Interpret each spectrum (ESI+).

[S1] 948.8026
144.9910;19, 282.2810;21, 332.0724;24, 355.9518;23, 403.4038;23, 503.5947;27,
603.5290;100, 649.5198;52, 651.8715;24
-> Lipid: TG 58:8 (C61H102O6, [M+NH4]+).
Peaks: 649.5198 = C43H69O4+

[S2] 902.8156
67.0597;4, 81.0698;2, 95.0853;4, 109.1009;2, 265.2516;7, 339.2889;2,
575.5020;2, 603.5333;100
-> Level 3: TG 54:3 | C57H104O6 | [M+NH4]+.
Peaks: 603.5333 = C39H71O4+ | 265.2516 = C18H33O+

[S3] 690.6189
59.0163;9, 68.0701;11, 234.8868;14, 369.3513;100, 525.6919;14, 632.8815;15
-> Level 3: CE 20:4 | C47H76O2 | [M+NH4]+.
Peaks: 369.3513 = C27H45+

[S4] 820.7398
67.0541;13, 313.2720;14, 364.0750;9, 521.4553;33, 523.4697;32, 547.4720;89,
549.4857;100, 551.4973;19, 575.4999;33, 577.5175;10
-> Lipid: TG 48:2 (C51H94O6, [M+NH4]+).
Peaks: 577.5175 = C37H69O4+ | 575.4999 = C37H67O4+ | 549.4857 = C35H65O4+ | 547.4720 = C35H63O4+ | 523.4697 = C33H63O4+ | 521.4553 = C33H61O4+ | 313.2720 = C19H37O3+ | 67.0541 = C5H7+

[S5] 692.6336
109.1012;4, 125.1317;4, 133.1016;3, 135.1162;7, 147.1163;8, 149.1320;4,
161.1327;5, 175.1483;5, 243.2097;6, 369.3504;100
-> Level 3: CE 20:3 | C47H78O2 | [M+NH4]+.
Peaks: 369.3504 = C27H45+ | 243.2097 = C18H27+ | 175.1483 = C13H19+ | 161.1327 = C12H17+ | 149.1320 = C11H17+ | 147.1163 = C11H15+ | 135.1162 = C10H15+ | 109.1012 = C8H13+

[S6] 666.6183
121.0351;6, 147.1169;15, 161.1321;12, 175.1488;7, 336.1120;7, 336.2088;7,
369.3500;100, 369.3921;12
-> CE 18:2, C45H76O2, [M+NH4]+; cholesteryl ester by its class-specific fragments.
Peaks: 369.3500 = C27H45+ | 161.1321 = C12H17+ | 147.1169 = C11H15+

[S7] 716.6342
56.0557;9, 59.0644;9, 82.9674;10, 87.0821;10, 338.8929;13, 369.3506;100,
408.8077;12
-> cholesteryl ester; CE 22:5; C49H78O2; [M+NH4]+. The chain is known only by its carbons and double bonds.
Peaks: 369.3506 = C27H45+

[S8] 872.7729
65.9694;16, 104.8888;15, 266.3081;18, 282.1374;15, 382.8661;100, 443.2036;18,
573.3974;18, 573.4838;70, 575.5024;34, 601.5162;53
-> triacylglycerol; TG 52:4; C55H98O6; [M+NH4]+. Only the total of carbons and double bonds is known.
Peaks: 601.5162 = C39H69O4+ | 575.5024 = C37H67O4+ | 573.4838 = C37H65O4+

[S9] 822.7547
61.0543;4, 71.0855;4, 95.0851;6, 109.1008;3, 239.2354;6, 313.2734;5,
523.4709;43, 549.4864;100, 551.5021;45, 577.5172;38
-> [M+NH4]+ of TG 48:1, C51H96O6 (rule-based lipid annotation). Only the total of carbons and double bonds is known.
Peaks: 577.5172 = C37H69O4+ | 551.5021 = C35H67O4+ | 549.4864 = C35H65O4+ | 523.4709 = C33H63O4+ | 313.2734 = C19H37O3+ | 239.2354 = C16H31O+ | 95.0851 = C7H11+

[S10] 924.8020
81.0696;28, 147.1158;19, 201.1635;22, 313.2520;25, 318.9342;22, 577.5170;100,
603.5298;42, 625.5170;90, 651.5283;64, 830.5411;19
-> triacylglycerol; TG 56:6; C59H102O6; [M+NH4]+.
Peaks: 625.5170 = C41H69O4+ | 577.5170 = C37H69O4+ | 313.2520 = C22H33O+ | 201.1635 = C15H21+ | 147.1158 = C11H15+ | 81.0696 = C6H9+

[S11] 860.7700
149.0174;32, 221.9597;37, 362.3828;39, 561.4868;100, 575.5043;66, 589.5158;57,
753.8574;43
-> Level 3: TG 51:3 | C54H98O6 | [M+NH4]+. Sum composition; the individual chains are not resolved.
Peaks: 589.5158 = C38H69O4+ | 575.5043 = C37H67O4+ | 561.4868 = C36H65O4+

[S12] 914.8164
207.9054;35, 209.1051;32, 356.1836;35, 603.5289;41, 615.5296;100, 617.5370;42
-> Formula only (level 4): ion C58H108NO6+; adduct uncertain.
Peaks: 617.5370 = C39H71NO4+•

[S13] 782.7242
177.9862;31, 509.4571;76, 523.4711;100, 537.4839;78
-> Best ion formula, uncertain: C48H96NO6+.
Peaks: 537.4839 = C34H65O4+ | 523.4711 = C33H63O4+ | 509.4571 = C32H61O4+

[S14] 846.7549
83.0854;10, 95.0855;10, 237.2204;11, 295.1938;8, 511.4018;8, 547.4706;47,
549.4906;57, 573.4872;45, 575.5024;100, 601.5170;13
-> Lipid: TG 50:3 (C53H96O6, [M+NH4]+).
Peaks: 601.5170 = C39H69O4+ | 575.5024 = C37H67O4+ | 573.4872 = C37H65O4+ | 547.4706 = C35H63O4+ | 237.2204 = C16H29O+ | 95.0855 = C7H11+ | 83.0854 = C6H11+

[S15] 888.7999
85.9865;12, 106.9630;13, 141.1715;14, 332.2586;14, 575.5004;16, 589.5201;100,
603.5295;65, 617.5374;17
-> [M+NH4]+ of TG 53:3, C56H102O6 (rule-based lipid annotation).
Peaks: 617.5374 = C39H71NO4+• | 589.5201 = C38H69O4+ | 575.5004 = C37H67O4+ | 332.2586 = C21H34NO2+ | 85.9865 = C2NO3+

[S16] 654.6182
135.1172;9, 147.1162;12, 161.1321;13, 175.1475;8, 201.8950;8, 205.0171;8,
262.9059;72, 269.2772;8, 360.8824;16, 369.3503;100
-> cholesteryl ester; CE 17:1; C44H76O2; [M+NH4]+.
Peaks: 369.3503 = C27H45+ | 175.1475 = C13H19+ | 161.1321 = C12H17+ | 147.1162 = C11H15+ | 135.1172 = C10H15+

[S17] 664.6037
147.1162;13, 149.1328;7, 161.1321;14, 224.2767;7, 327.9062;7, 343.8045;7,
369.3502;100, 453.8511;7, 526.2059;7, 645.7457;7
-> Level 3: CE 18:3 | C45H74O2 | [M+NH4]+.
Peaks: 369.3502 = C27H45+ | 161.1321 = C12H17+ | 149.1328 = C11H17+ | 147.1162 = C11H15+

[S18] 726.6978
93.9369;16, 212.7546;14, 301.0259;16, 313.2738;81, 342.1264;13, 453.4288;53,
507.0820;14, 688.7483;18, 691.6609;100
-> Fragments are those of a diacylglycerol. Mass fits DG 16:0_26:0, C45H88O5, as [M+NH4]+. Branching and the place of the chain on the backbone are not determined.
Peaks: 691.6609 = C45H87O4+ | 453.4288 = C29H57O3+ | 313.2738 = C19H37O3+

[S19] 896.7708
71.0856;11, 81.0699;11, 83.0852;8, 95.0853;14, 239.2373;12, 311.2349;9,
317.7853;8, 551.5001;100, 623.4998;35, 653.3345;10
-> Level 3: TG 54:6 | C57H98O6 | [M+NH4]+.
Peaks: 623.4998 = C41H67O4+ | 551.5001 = C35H67O4+ | 311.2349 = C22H31O+ | 239.2373 = C16H31O+ | 95.0853 = C7H11+ | 83.0852 = C6H11+ | 81.0699 = C6H9+ | 71.0856 = C5H11+

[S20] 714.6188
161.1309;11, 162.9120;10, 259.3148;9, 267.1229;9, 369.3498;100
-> Fragments are those of a cholesteryl ester. Mass fits CE 22:6, C49H76O2, as [M+NH4]+.
Peaks: 369.3498 = C27H45+

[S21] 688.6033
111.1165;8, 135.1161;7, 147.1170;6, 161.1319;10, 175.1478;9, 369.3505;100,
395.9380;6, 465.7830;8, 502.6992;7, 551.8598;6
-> Fragments are those of a cholesteryl ester. Mass fits CE 20:5, C47H74O2, as [M+NH4]+. Double-bond position and branching are not determined.
Peaks: 369.3505 = C27H45+ | 175.1478 = C13H19+ | 161.1319 = C12H17+ | 147.1170 = C11H15+ | 135.1161 = C10H15+ | 111.1165 = C8H15+

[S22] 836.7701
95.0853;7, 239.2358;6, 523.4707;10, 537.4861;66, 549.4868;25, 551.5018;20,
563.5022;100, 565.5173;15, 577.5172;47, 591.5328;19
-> Level 3: TG 49:1 | C52H98O6 | [M+NH4]+.
Peaks: 591.5328 = C38H71O4+ | 577.5172 = C37H69O4+ | 565.5173 = C36H69O4+ | 563.5022 = C36H67O4+ | 551.5018 = C35H67O4+ | 549.4868 = C35H65O4+ | 537.4861 = C34H65O4+ | 523.4707 = C33H63O4+ | 239.2358 = C16H31O+ | 95.0853 = C7H11+

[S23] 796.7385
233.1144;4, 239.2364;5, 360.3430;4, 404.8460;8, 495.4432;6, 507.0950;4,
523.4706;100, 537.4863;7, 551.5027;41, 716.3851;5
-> Level 3: TG 46:0 | C49H94O6 | [M+NH4]+.
Peaks: 551.5027 = C35H67O4+ | 537.4863 = C34H65O4+ | 523.4706 = C33H63O4+ | 239.2364 = C16H31O+

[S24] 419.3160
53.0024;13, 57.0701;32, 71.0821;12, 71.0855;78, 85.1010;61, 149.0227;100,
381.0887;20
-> Ion C26H43O4+; neutral C26H42O4, RDBE 6; structure open.
Peaks: 149.0227 = C8H5O3+ | 85.1010 = C6H13+ | 71.0855 = C5H11+ | 57.0701 = C4H9+ | 53.0024 = C3HO+

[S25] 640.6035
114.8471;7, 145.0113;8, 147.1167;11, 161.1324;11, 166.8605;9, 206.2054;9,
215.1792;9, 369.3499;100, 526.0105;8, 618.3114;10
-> Fragments are those of a cholesteryl ester. Mass fits CE 16:1, C43H74O2, as [M+NH4]+.
Peaks: 369.3499 = C27H45+ | 215.1792 = C16H23+ | 161.1324 = C12H17+ | 147.1167 = C11H15+

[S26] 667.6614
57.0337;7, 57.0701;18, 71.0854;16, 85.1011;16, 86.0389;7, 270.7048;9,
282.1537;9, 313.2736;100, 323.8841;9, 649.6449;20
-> Ion formula C43H87O4+; adduct and structure open. Class: Glycerolipids. (p = 0.96).
Peaks: 649.6449 = C43H85O3+ | 313.2736 = C19H37O3+ | 85.1011 = C6H13+ | 71.0854 = C5H11+ | 57.0701 = C4H9+ | 57.0337 = C3H5O+

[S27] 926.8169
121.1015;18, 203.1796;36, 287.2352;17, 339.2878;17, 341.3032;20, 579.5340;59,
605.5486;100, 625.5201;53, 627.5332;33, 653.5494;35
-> Level 3: TG 56:5 | C59H104O6 | [M+NH4]+.
Peaks: 653.5494 = C43H73O4+ | 627.5332 = C41H71O4+ | 625.5201 = C41H69O4+ | 605.5486 = C39H73O4+ | 579.5340 = C37H71O4+ | 341.3032 = C21H41O3+ | 339.2878 = C21H39O3+ | 287.2352 = C20H31O+ | 203.1796 = C15H23+ | 121.1015 = C9H13+

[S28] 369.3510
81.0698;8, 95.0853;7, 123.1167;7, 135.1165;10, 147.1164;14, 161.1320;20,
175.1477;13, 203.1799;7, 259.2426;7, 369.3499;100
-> Ion formula C27H45+; adduct and structure open. Possibly formed in the source. (p = 1.00).
Peaks: 369.3499 = C27H45+ (precursor) | 175.1477 = C13H19+ | 161.1320 = C12H17+ | 147.1164 = C11H15+ | 135.1165 = C10H15+ | 123.1167 = C9H15+ | 95.0853 = C7H11+ | 81.0698 = C6H9+

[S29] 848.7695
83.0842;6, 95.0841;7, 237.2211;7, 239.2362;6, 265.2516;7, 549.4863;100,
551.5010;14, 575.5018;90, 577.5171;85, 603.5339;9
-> triacylglycerol; TG 50:2; C53H98O6; [M+NH4]+.
Peaks: 603.5339 = C39H71O4+ | 577.5171 = C37H69O4+ | 575.5018 = C37H67O4+ | 551.5010 = C35H67O4+ | 549.4863 = C35H65O4+ | 265.2516 = C18H33O+ | 239.2362 = C16H31O+ | 237.2211 = C16H29O+

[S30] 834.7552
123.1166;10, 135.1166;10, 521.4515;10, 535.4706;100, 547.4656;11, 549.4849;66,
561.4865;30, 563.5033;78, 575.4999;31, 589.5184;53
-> [M+NH4]+ of TG 49:2, C52H96O6 (rule-based lipid annotation).
Peaks: 589.5184 = C38H69O4+ | 575.4999 = C37H67O4+ | 563.5033 = C36H67O4+ | 561.4865 = C36H65O4+ | 549.4849 = C35H65O4+ | 535.4706 = C34H63O4+ | 135.1166 = C10H15+ | 123.1166 = C9H15+

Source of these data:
Species: Homo sapiens
Acquired on: Thermo Q Exactive Orbitrap
Sample metadata: material: prostate cancer cells; genotype: THEM6 overexpression; extract: butanol-methanol 1:1; strain: CWR22res; condition: CWR22res_T6_OE; chromatography: Reversed phase; Acquity CSH C18 (100 x 2.1mm, 1.7um)
Dataset: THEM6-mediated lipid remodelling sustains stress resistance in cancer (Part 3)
